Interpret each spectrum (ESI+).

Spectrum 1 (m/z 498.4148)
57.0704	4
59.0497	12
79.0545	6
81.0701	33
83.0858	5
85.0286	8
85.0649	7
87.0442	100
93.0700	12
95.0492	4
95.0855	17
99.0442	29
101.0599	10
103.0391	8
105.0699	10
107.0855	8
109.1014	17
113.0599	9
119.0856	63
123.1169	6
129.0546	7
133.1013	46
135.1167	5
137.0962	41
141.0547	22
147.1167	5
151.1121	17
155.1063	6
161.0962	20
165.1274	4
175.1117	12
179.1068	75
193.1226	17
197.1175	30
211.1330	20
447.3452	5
Formula only (level 4): ion C29H56NO5+; adduct uncertain. Eluted at 369 s.
Peak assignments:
- 211.1330: C12H19O3+
- 197.1175: C11H17O3+
- 193.1226: C12H17O2+
- 179.1068: C11H15O2+
- 175.1117: C12H15O+
- 161.0962: C11H13O+
- 155.1063: C9H15O2+
- 151.1121: C10H15O+
- 147.1167: C11H15+
- 141.0547: C7H9O3+
- 137.0962: C9H13O+
- 135.1167: C10H15+
- 129.0546: C6H9O3+
- 123.1169: C9H15+
- 119.0856: C9H11+
- 113.0599: C6H9O2+
- 109.1014: C8H13+
- 107.0855: C8H11+
- 105.0699: C8H9+
- 103.0391: C4H7O3+
- 101.0599: C5H9O2+
- 99.0442: C5H7O2+
- 95.0855: C7H11+
- 95.0492: C6H7O+
- 93.0700: C7H9+
- 87.0442: C4H7O2+
- 85.0649: C5H9O+
- 85.0286: C4H5O2+
- 83.0858: C6H11+
- 81.0701: C6H9+
- 79.0545: C6H7+
- 59.0497: C3H7O+
- 57.0704: C4H9+

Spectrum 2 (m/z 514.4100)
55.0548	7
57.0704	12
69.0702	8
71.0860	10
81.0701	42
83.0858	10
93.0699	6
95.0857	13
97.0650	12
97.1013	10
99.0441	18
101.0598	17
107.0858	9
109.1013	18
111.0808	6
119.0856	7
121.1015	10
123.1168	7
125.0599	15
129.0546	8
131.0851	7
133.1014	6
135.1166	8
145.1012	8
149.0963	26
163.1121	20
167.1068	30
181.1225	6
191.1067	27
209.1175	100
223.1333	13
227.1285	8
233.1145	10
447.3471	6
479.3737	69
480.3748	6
C29H56NO6+; most likely C29H52O6 as [M+NH4]+. No structure assigned. Eluted at 360 s.
Peak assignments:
- 479.3737: C29H51O5+ (loss of H2O + NH3)
- 447.3471: C28H47O4+ (loss of CH9NO2)
- 227.1285: C12H19O4+
- 223.1333: C13H19O3+
- 209.1175: C12H17O3+
- 191.1067: C12H15O2+
- 181.1225: C11H17O2+
- 167.1068: C10H15O2+
- 163.1121: C11H15O+
- 149.0963: C10H13O+
- 145.1012: C11H13+
- 135.1166: C10H15+
- 131.0851: C10H11+
- 129.0546: C6H9O3+
- 125.0599: C7H9O2+
- 123.1168: C9H15+
- 119.0856: C9H11+
- 111.0808: C7H11O+
- 109.1013: C8H13+
- 107.0858: C8H11+
- 101.0598: C5H9O2+
- 99.0441: C5H7O2+
- 97.1013: C7H13+
- 97.0650: C6H9O+
- 95.0857: C7H11+
- 93.0699: C7H9+
- 83.0858: C6H11+
- 81.0701: C6H9+
- 71.0860: C5H11+
- 69.0702: C5H9+
- 57.0704: C4H9+
- 55.0548: C4H7+

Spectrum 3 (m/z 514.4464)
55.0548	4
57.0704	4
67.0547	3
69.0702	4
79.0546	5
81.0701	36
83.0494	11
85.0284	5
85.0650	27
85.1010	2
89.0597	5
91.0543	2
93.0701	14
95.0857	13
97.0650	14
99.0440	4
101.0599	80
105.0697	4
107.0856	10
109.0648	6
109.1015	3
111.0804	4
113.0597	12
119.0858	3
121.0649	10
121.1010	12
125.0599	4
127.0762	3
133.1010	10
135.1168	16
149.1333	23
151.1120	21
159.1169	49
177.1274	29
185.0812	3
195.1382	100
C30H60NO5+ fits the precursor and fragments; [M+NH4]+ of C30H56O5. Structure not assigned. Eluted at 382 s.
Peak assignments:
- 195.1382: C12H19O2+
- 177.1274: C12H17O+
- 159.1169: C12H15+
- 151.1120: C10H15O+
- 149.1333: C11H17+
- 135.1168: C10H15+
- 125.0599: C7H9O2+
- 121.0649: C8H9O+
- 113.0597: C6H9O2+
- 111.0804: C7H11O+
- 109.0648: C7H9O+
- 107.0856: C8H11+
- 101.0599: C5H9O2+
- 97.0650: C6H9O+
- 95.0857: C7H11+
- 93.0701: C7H9+
- 85.0650: C5H9O+
- 85.0284: C4H5O2+
- 83.0494: C5H7O+
- 81.0701: C6H9+
- 79.0546: C6H7+
- 57.0704: C4H9+

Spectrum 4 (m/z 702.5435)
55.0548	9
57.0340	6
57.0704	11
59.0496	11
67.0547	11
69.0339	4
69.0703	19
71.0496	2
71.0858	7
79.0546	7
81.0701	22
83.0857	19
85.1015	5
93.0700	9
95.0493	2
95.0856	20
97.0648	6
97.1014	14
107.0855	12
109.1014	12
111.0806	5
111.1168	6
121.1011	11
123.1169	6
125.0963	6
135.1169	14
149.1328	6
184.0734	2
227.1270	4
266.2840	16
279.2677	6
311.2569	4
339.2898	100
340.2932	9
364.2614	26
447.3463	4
Lipid PE O-34:2 (C39H76NO7P, [M+H]+); chains and positions are not fixed. Eluted at 374 s.
Peak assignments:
- 364.2614: C18H39NO4P+
- 339.2898: C21H39O3+
- 311.2569: C19H35O3+
- 279.2677: C19H35O+
- 266.2840: C18H36N+
- 227.1270: C12H19O4+
- 149.1328: C11H17+
- 135.1169: C10H15+
- 123.1169: C9H15+
- 111.1168: C8H15+
- 111.0806: C7H11O+
- 109.1014: C8H13+
- 107.0855: C8H11+
- 97.1014: C7H13+
- 97.0648: C6H9O+
- 95.0856: C7H11+
- 93.0700: C7H9+
- 85.1015: C6H13+
- 83.0857: C6H11+
- 81.0701: C6H9+
- 79.0546: C6H7+
- 71.0858: C5H11+
- 69.0703: C5H9+
- 67.0547: C5H7+
- 59.0496: C3H7O+
- 57.0704: C4H9+
- 57.0340: C3H5O+
- 55.0548: C4H7+

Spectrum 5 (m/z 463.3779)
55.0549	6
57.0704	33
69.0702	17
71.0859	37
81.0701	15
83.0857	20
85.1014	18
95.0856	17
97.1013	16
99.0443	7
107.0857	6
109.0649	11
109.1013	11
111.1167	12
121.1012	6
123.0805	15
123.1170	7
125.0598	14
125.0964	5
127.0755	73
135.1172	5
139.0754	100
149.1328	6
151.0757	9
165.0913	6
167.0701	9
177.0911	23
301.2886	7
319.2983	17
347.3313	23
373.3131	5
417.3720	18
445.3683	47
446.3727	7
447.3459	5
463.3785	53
The ion is C29H51O4+. Eluted at 367 s.
Peak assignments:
- 463.3785: C29H51O4+ (precursor)
- 447.3459: C28H47O4+ (loss of CH4)
- 445.3683: C29H49O3+ (loss of H2O)
- 417.3720: C28H49O2+ (loss of CH2O2)
- 347.3313: C24H43O+ (loss of C5H8O3)
- 319.2983: C22H39O+ (loss of C7H12O3)
- 301.2886: C22H37+ (loss of C7H14O4)
- 177.0911: C11H13O2+
- 167.0701: C9H11O3+
- 165.0913: C10H13O2+
- 151.0757: C9H11O2+
- 149.1328: C11H17+
- 139.0754: C8H11O2+
- 135.1172: C10H15+
- 127.0755: C7H11O2+
- 125.0598: C7H9O2+
- 123.1170: C9H15+
- 111.1167: C8H15+
- 109.1013: C8H13+
- 109.0649: C7H9O+
- 107.0857: C8H11+
- 99.0443: C5H7O2+
- 97.1013: C7H13+
- 95.0856: C7H11+
- 85.1014: C6H13+
- 83.0857: C6H11+
- 81.0701: C6H9+
- 71.0859: C5H11+
- 69.0702: C5H9+
- 57.0704: C4H9+
- 55.0549: C4H7+

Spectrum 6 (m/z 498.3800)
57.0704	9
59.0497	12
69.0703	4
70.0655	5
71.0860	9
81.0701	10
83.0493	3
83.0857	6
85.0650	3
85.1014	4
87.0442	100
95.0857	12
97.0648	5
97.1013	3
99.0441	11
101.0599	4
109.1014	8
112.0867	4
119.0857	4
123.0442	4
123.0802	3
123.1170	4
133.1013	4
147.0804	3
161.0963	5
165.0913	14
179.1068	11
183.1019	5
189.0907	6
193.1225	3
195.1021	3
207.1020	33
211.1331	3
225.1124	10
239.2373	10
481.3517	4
Ion formula probably C28H52NO6+. Eluted at 365 s.
Peak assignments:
- 239.2373: C16H31O+
- 225.1124: C12H17O4+
- 207.1020: C12H15O3+
- 189.0907: C12H13O2+
- 183.1019: C10H15O3+
- 179.1068: C11H15O2+
- 165.0913: C10H13O2+
- 161.0963: C11H13O+
- 123.1170: C9H15+
- 123.0442: C7H7O2+
- 109.1014: C8H13+
- 101.0599: C5H9O2+
- 99.0441: C5H7O2+
- 97.0648: C6H9O+
- 95.0857: C7H11+
- 87.0442: C4H7O2+
- 85.1014: C6H13+
- 83.0857: C6H11+
- 81.0701: C6H9+
- 71.0860: C5H11+
- 69.0703: C5H9+
- 59.0497: C3H7O+
- 57.0704: C4H9+

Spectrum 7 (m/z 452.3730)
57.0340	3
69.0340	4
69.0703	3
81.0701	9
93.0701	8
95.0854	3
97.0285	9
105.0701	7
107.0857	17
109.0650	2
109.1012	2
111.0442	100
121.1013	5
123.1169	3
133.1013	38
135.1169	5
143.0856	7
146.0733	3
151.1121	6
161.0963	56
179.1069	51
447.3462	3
Ion formula probably C27H50NO4+. Eluted at 364 s.
Peak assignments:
- 179.1069: C11H15O2+
- 161.0963: C11H13O+
- 151.1121: C10H15O+
- 143.0856: C11H11+
- 135.1169: C10H15+
- 111.0442: C6H7O2+
- 107.0857: C8H11+
- 105.0701: C8H9+
- 97.0285: C5H5O2+
- 93.0701: C7H9+
- 81.0701: C6H9+
- 69.0340: C4H5O+

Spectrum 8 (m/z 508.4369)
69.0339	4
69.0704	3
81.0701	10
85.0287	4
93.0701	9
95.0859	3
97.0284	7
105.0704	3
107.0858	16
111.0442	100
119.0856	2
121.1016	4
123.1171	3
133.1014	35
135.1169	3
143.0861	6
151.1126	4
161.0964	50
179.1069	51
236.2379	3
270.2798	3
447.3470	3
Ion formula probably C31H58NO4+. Eluted at 405 s.
Peak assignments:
- 179.1069: C11H15O2+
- 161.0964: C11H13O+
- 143.0861: C11H11+
- 111.0442: C6H7O2+
- 107.0858: C8H11+
- 97.0284: C5H5O2+
- 93.0701: C7H9+
- 81.0701: C6H9+

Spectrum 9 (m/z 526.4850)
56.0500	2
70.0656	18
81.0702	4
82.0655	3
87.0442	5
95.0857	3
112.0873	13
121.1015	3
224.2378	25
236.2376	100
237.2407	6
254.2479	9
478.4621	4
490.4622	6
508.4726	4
The ion is C32H64NO4+. Eluted at 399 s.
Peak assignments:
- 490.4622: C32H60NO2+ (loss of 2 H2O)
- 254.2479: C16H32NO+
- 236.2376: C16H30N+
- 224.2378: C15H30N+
- 87.0442: C4H7O2+
- 70.0656: C4H8N+

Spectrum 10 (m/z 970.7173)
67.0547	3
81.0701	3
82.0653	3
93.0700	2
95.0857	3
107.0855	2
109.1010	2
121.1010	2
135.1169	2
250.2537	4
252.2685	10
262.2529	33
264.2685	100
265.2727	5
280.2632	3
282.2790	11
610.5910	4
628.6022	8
C54H100NO13+; most likely C54H99NO13 as [M+H]+. No structure assigned. Eluted at 380 s.
Peak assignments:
- 628.6022: C42H78NO2+
- 610.5910: C42H76NO+
- 282.2790: C18H36NO+
- 264.2685: C18H34N+
- 262.2529: C18H32N+
- 252.2685: C17H34N+

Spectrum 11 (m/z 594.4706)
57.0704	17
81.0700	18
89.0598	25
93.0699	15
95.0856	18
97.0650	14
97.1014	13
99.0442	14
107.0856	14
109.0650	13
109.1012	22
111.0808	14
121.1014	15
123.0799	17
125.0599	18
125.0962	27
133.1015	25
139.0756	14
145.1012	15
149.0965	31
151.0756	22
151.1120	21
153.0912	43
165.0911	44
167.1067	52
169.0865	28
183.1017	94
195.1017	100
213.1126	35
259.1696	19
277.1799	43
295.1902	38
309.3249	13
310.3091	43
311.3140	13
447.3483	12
C35H64NO6+; most likely C35H60O6 as [M+NH4]+. No structure assigned. Eluted at 370 s.
Peak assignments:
- 447.3483: C28H47O4+ (loss of C7H17NO2)
- 295.1902: C17H27O4+
- 277.1799: C17H25O3+
- 259.1696: C17H23O2+
- 213.1126: C11H17O4+
- 195.1017: C11H15O3+
- 183.1017: C10H15O3+
- 169.0865: C9H13O3+
- 167.1067: C10H15O2+
- 165.0911: C10H13O2+
- 153.0912: C9H13O2+
- 151.1120: C10H15O+
- 151.0756: C9H11O2+
- 149.0965: C10H13O+
- 145.1012: C11H13+
- 139.0756: C8H11O2+
- 125.0599: C7H9O2+
- 111.0808: C7H11O+
- 109.1012: C8H13+
- 109.0650: C7H9O+
- 107.0856: C8H11+
- 99.0442: C5H7O2+
- 97.1014: C7H13+
- 97.0650: C6H9O+
- 95.0856: C7H11+
- 93.0699: C7H9+
- 81.0700: C6H9+
- 57.0704: C4H9+

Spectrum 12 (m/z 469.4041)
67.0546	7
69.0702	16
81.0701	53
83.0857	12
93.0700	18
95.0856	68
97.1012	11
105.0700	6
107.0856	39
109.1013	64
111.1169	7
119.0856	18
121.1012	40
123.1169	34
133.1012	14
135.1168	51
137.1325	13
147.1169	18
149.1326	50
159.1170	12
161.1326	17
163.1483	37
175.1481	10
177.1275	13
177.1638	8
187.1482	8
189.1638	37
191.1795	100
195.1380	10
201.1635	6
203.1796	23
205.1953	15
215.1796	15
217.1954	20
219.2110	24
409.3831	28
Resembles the [M+H]+ spectrum of 4,5,9,9,13,20,20-heptamethyl-24-oxahexacyclo[17.3.2.0<1,18>.0<4,17>.0<5,14>.0< 8,13>]tetracos-10-yl acetate (CC(=O)OC1CCC2(C)C(CCC3(C)C2CCC2C4C5OCC4(CCC5(C)C)CCC23C)C1(C)C, m/z 485.3989); the precursor differs by -O. Formula C32H52O2, [M+H]+. Likely change: one oxygen fewer (a deoxy form). Eluted at 375 s.
Peak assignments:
- 409.3831: C30H49+ (loss of C2H4O2)
- 219.2110: C16H27+
- 217.1954: C16H25+
- 215.1796: C16H23+
- 205.1953: C15H25+
- 203.1796: C15H23+
- 201.1635: C15H21+
- 191.1795: C14H23+
- 189.1638: C14H21+
- 187.1482: C14H19+
- 177.1638: C13H21+
- 175.1481: C13H19+
- 163.1483: C12H19+
- 161.1326: C12H17+
- 159.1170: C12H15+
- 149.1326: C11H17+
- 147.1169: C11H15+
- 137.1325: C10H17+
- 135.1168: C10H15+
- 123.1169: C9H15+
- 119.0856: C9H11+
- 109.1013: C8H13+
- 107.0856: C8H11+
- 105.0700: C8H9+
- 97.1012: C7H13+
- 95.0856: C7H11+
- 93.0700: C7H9+
- 83.0857: C6H11+
- 81.0701: C6H9+
- 69.0702: C5H9+
- 67.0546: C5H7+

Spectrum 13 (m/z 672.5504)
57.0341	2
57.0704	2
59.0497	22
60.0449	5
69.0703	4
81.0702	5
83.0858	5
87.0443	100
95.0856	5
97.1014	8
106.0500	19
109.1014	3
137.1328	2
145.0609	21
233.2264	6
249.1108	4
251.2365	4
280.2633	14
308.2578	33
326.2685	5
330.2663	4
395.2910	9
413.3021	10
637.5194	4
C37H74N3O7+; most likely C37H70N2O7 as [M+NH4]+. No structure assigned. Likely class: Carboxylic acids and derivatives. Eluted at 414 s.
Ranked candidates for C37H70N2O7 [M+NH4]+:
- 0.28 CC(C)CCCCCCCCCCCC(=O)OC(CCCCCCCCCCCC(C)C)CC(=O)NCC(=O)NC(CO)C(=O)O
- 0.72 none of these
Peak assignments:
- 413.3021: C22H41N2O5+
- 326.2685: C19H36NO3+
- 308.2578: C19H34NO2+
- 280.2633: C18H34NO+
- 251.2365: C17H31O+
- 233.2264: C17H29+
- 145.0609: C5H9N2O3+
- 106.0500: C3H8NO3+
- 97.1014: C7H13+
- 95.0856: C7H11+
- 87.0443: C4H7O2+
- 83.0858: C6H11+
- 81.0702: C6H9+
- 69.0703: C5H9+
- 60.0449: C2H6NO+
- 59.0497: C3H7O+

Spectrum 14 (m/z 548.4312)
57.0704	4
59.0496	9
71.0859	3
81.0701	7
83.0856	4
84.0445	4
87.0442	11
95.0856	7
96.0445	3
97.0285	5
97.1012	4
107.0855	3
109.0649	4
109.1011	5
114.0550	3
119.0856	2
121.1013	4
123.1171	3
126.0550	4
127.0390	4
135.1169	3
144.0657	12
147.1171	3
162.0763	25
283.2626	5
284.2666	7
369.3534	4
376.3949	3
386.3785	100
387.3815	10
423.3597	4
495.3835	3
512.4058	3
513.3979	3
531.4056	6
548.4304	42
Ion formula probably C33H58NO5+. Eluted at 367 s.
Peak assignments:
- 548.4304: C33H58NO5+ (precursor)
- 531.4056: C33H55O5+ (loss of NH3)
- 386.3785: C27H48N+ (loss of C6H10O5)
- 369.3534: C27H45+ (loss of C6H13NO5)
- 283.2626: C18H35O2+
- 162.0763: C6H12NO4+
- 144.0657: C6H10NO3+
- 127.0390: C6H7O3+
- 109.1011: C8H13+
- 97.0285: C5H5O2+
- 95.0856: C7H11+
- 87.0442: C4H7O2+
- 81.0701: C6H9+
- 59.0496: C3H7O+

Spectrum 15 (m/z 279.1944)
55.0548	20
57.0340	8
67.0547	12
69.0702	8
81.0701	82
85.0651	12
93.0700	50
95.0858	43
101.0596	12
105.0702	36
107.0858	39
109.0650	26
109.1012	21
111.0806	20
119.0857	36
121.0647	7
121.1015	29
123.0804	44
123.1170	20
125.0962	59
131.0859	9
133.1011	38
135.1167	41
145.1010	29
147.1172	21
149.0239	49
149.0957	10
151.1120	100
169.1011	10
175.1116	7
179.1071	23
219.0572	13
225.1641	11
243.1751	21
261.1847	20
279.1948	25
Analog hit: FA 18:3;O | [M+H-H2O]+ | delta +1.9793 | +O -CH2. Ion formula C17H27O3+. Treat the relationship as a lead only. Eluted at 381 s.
Peak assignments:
- 279.1948: C17H27O3+ (precursor)
- 261.1847: C17H25O2+ (loss of H2O)
- 243.1751: C17H23O+ (loss of 2 H2O)
- 179.1071: C11H15O2+ (loss of C6H12O)
- 151.1120: C10H15O+ (loss of C7H12O2)
- 149.0957: C10H13O+ (loss of C7H14O2)
- 147.1172: C11H15+ (loss of C6H12O3)
- 145.1010: C11H13+ (loss of C6H14O3)
- 135.1167: C10H15+ (loss of C7H12O3)
- 131.0859: C10H11+ (loss of C7H16O3)
- 123.1170: C9H15+ (loss of C8H12O3)
- 121.0647: C8H9O+ (loss of C9H18O2)
- 119.0857: C9H11+ (loss of C8H16O3)
- 111.0806: C7H11O+ (loss of C10H16O2)
- 109.1012: C8H13+ (loss of C9H14O3)
- 109.0650: C7H9O+ (loss of C10H18O2)
- 107.0858: C8H11+ (loss of C9H16O3)
- 105.0702: C8H9+ (loss of C9H18O3)
- 95.0858: C7H11+ (loss of C10H16O3)
- 93.0700: C7H9+ (loss of C10H18O3)
- 85.0651: C5H9O+ (loss of C12H18O2)
- 81.0701: C6H9+ (loss of C11H18O3)
- 69.0702: C5H9+
- 67.0547: C5H7+
- 57.0340: C3H5O+
- 55.0548: C4H7+

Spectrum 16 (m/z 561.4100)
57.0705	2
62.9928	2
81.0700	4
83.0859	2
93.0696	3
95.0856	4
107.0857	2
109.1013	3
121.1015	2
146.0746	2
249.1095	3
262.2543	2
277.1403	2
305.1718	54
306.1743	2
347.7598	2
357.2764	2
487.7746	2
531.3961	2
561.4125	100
C32H58NaO6+; most likely C32H58O6 as [M+Na]+. No structure assigned. Eluted at 383 s.
Peak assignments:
- 561.4125: C32H58NaO6+ (precursor)
- 305.1718: C16H26NaO4+
- 277.1403: C14H22NaO4+
- 249.1095: C12H18NaO4+
- 109.1013: C8H13+
- 95.0856: C7H11+
- 93.0696: C7H9+
- 81.0700: C6H9+
- 57.0705: C4H9+

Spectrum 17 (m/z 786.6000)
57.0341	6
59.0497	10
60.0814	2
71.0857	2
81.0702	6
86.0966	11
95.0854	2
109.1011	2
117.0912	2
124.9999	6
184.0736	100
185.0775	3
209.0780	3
Level 3: PC 36:2 | C44H84NO8P | [M+H]+. Eluted at 403 s.
Peak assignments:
- 184.0736: C5H15NO4P+
- 124.9999: C2H6O4P+
- 86.0966: C5H12N+
- 81.0702: C6H9+
- 59.0497: C3H7O+
- 57.0341: C3H5O+

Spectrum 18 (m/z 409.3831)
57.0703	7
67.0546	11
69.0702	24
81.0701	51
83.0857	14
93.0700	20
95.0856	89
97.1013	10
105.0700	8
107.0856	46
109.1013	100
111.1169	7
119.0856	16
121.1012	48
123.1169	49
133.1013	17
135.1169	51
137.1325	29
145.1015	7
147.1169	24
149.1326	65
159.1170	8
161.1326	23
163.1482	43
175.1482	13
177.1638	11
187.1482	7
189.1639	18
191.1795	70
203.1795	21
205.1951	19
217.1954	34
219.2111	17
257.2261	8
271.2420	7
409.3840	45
The ion is C30H49+. May be an in-source fragment of scan 12. Eluted at 375 s.
Peak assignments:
- 409.3840: C30H49+ (precursor)
- 271.2420: C20H31+ (loss of C10H18)
- 257.2261: C19H29+ (loss of C11H20)
- 219.2111: C16H27+ (loss of C14H22)
- 217.1954: C16H25+ (loss of C14H24)
- 205.1951: C15H25+
- 203.1795: C15H23+
- 191.1795: C14H23+
- 189.1639: C14H21+
- 187.1482: C14H19+
- 177.1638: C13H21+
- 175.1482: C13H19+
- 163.1482: C12H19+
- 161.1326: C12H17+
- 159.1170: C12H15+
- 149.1326: C11H17+
- 147.1169: C11H15+
- 145.1015: C11H13+
- 137.1325: C10H17+
- 135.1169: C10H15+
- 123.1169: C9H15+
- 119.0856: C9H11+
- 111.1169: C8H15+
- 109.1013: C8H13+
- 107.0856: C8H11+
- 105.0700: C8H9+
- 97.1013: C7H13+
- 95.0856: C7H11+
- 93.0700: C7H9+
- 83.0857: C6H11+
- 81.0701: C6H9+
- 69.0702: C5H9+
- 67.0546: C5H7+
- 57.0703: C4H9+

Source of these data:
Species: Homo sapiens
Acquired on: Q Exactive
Preparation in this study: Dry swabs extracted with ethanol-water (9:1) or methanol for urine, with sulfa drug internal standards; reverse-phase C18 LC-MS, positive electrospray, Q Exactive.
Extract: ethanol-water (9:1)
Clinical group: healthy
Method: C18 positive ESI, Q Exactive
Material: feces
Project: Amerindians UrbanizationGradient
MassIVE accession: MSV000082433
